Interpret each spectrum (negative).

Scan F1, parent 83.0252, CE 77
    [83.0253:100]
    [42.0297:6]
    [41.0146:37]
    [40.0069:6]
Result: Ion formula C3H3N2O-; adduct and structure open. (p = 1.00). Observed at 743 s.

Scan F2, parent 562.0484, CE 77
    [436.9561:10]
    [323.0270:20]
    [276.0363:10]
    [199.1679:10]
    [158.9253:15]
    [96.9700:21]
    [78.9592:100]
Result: C15H22N3O16P2-; most likely C15H23N3O16P2 as [M-H]-. No structure assigned. Likely class: Pyrimidine nucleotides. (p = 0.97). Observed at 744 s.
Possible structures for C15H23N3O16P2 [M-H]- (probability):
- UDP-4-deoxy-4-formamido-arabinopyranose, O=CNC1COC(OP(=O)(O)OP(=O)(O)OCC2OC(n3ccc(=O)[nH]c3=O)C(O)C2O)C(O)C1O, p=15%
- something else, p=85%
Peaks:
- 323.0270: C10H11O12-
- 96.9700: H2O4P-
- 78.9592: O3P-

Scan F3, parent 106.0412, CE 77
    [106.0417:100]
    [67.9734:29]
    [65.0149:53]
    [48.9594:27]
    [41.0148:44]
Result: C5H4N3-; most likely C5H5N3 as [M-H]-. No structure assigned. (p = 0.90). Observed at 745 s.
Peaks:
- 106.0417: precursor
- 65.0149: C3HN2- (C2H3N lost)

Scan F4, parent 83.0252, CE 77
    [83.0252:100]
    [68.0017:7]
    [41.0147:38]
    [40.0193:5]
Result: C3H3N2O-; most likely C3H4N2O as [M-H]-. No structure assigned. (p = 0.96). Observed at 747 s.
Possible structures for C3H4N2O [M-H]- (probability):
- N-cyanoacetamide, CC(=O)NC#N, p=43%
- something else, p=57%
Peaks:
- 83.0252: precursor
- 68.0017: C2N2O-•
- 40.0193: C2H2N- (HNCO lost)

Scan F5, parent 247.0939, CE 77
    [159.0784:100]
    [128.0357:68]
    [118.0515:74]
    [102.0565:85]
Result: Ion formula C9H15N2O6-; adduct and structure open. Likely class: Carboxylic acids and derivatives. (p = 1.00). Observed at 748 s.
Peaks:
- 159.0784: C6H11N2O3- (C3H4O3 lost)
- 128.0357: C5H6NO3-
- 118.0515: C4H8NO3-
- 102.0565: C4H8NO2-

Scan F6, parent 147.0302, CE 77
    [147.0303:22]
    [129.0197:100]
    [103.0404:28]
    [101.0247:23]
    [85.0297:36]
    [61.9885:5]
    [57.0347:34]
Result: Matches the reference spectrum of 2-Hydroxyglutaric acid. Formula C5H8O5, ion [M-H]-, structure O=C(O)CCC(O)C(=O)O. Could also be 3-Hydroxyglutaric acid (O=C(O)CC(O)CC(=O)O). Belongs to Organic acids and derivatives > Hydroxy acids and derivatives. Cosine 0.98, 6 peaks. Observed at 748 s.
Peaks:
- 147.0303: precursor
- 129.0197: C5H5O4- (H2O lost)
- 103.0404: C4H7O3- (CO2 lost)
- 101.0247: C4H5O3- (CH2O2 lost)
- 85.0297: C4H5O2- (CH2O3 lost)
- 57.0347: C3H5O- (C2H2O4 lost)

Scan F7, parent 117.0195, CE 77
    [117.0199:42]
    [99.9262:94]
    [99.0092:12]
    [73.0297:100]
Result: Ion formula C4H5O4-; adduct and structure open. (p = 1.00). Observed at 750 s.
Peaks:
- 117.0199: precursor
- 99.0092: C4H3O3- (H2O lost)
- 73.0297: C3H5O2- (CO2 lost)

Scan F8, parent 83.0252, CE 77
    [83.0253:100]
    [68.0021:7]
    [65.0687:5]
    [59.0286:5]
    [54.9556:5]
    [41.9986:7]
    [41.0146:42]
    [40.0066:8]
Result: C3H3N2O-; most likely C3H4N2O as [M-H]-. No structure assigned. (p = 0.95). Observed at 751 s.
Possible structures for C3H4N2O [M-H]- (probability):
- N-cyanoacetamide, CC(=O)NC#N, p=43%
- something else, p=57%
Peaks:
- 83.0253: precursor
- 68.0021: C2N2O-•
- 41.9986: CNO- (C2H3N lost)

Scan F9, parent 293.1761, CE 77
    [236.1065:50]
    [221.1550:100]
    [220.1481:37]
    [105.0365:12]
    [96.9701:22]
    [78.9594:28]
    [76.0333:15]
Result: C17H25O4-; most likely C17H26O4 as [M-H]-. No structure assigned. (p = 0.96). Observed at 751 s.
Possible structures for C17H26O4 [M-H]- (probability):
- CC(C)(C)C1=CC(O)(CCC(=O)O)C=C(C(C)(C)C)C1=O, p=28%
- ethyl 2,5-ditert-butyl-3,4-dihydroxybenzoate, CCOC(=O)c1cc(C(C)(C)C)c(O)c(O)c1C(C)(C)C, p=4%
- CCOC(=O)C1=CC(O)(C(C)(C)C)C(=O)C(C(C)(C)C)=C1, p=3%
- something else, p=65%
Peaks:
- 236.1065: C13H16O4-•
- 221.1550: C14H21O2- (C3H4O2 lost)
- 220.1481: C14H20O2-•

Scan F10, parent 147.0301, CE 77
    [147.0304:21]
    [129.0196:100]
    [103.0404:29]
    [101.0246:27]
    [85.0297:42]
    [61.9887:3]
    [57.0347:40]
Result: Neutral formula C5H8O5 ([M-H]-); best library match 2-Hydroxyglutaric acid, SMILES OC(CCC(=O)O)C(=O)O. Alternative with the same formula: 3-Hydroxyglutaric acid (O=C(O)CC(O)CC(=O)O). Class: Organic acids and derivatives > Hydroxy acids and derivatives. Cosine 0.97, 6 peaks. Observed at 752 s.
Peaks:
- 147.0304: precursor
- 129.0196: C5H5O4- (H2O lost)
- 103.0404: C4H7O3- (CO2 lost)
- 101.0246: C4H5O3- (CH2O2 lost)
- 85.0297: C4H5O2- (CH2O3 lost)
- 57.0347: C3H5O- (C2H2O4 lost)

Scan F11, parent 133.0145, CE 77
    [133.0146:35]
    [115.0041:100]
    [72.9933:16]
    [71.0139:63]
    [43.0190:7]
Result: Ion formula C4H5O5-; adduct and structure open. Likely class: Hydroxy acids and derivatives. (p = 1.00). Observed at 752 s.
Peaks:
- 133.0146: precursor
- 115.0041: C4H3O4- (H2O lost)
- 72.9933: C2HO3- (C2H4O2 lost)
- 71.0139: C3H3O2- (CH2O3 lost)
- 43.0190: C2H3O- (C2H2O4 lost)

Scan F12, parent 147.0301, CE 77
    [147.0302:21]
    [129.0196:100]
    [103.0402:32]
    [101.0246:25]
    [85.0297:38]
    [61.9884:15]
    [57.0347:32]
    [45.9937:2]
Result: Putatively 2-Hydroxyglutaric acid (C5H8O5, [M-H]-): O=C(O)CCC(O)C(=O)O Could also be 3-Hydroxyglutaric acid (O=C(O)CC(O)CC(=O)O). Compound class: Organic acids and derivatives / Hydroxy acids and derivatives. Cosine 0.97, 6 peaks. Observed at 755 s.
Peaks:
- 147.0302: precursor
- 129.0196: C5H5O4- (H2O lost)
- 103.0402: C4H7O3- (CO2 lost)
- 101.0246: C4H5O3- (CH2O2 lost)
- 85.0297: C4H5O2- (CH2O3 lost)
- 57.0347: C3H5O- (C2H2O4 lost)

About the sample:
Source: Escherichia coli
Acquired on: Thermo Orbitrap Exploris 240
Material: bacterial cell pellet
Strain: clinical isolate
Dose: 4x MIC
Time: 4 h
Project: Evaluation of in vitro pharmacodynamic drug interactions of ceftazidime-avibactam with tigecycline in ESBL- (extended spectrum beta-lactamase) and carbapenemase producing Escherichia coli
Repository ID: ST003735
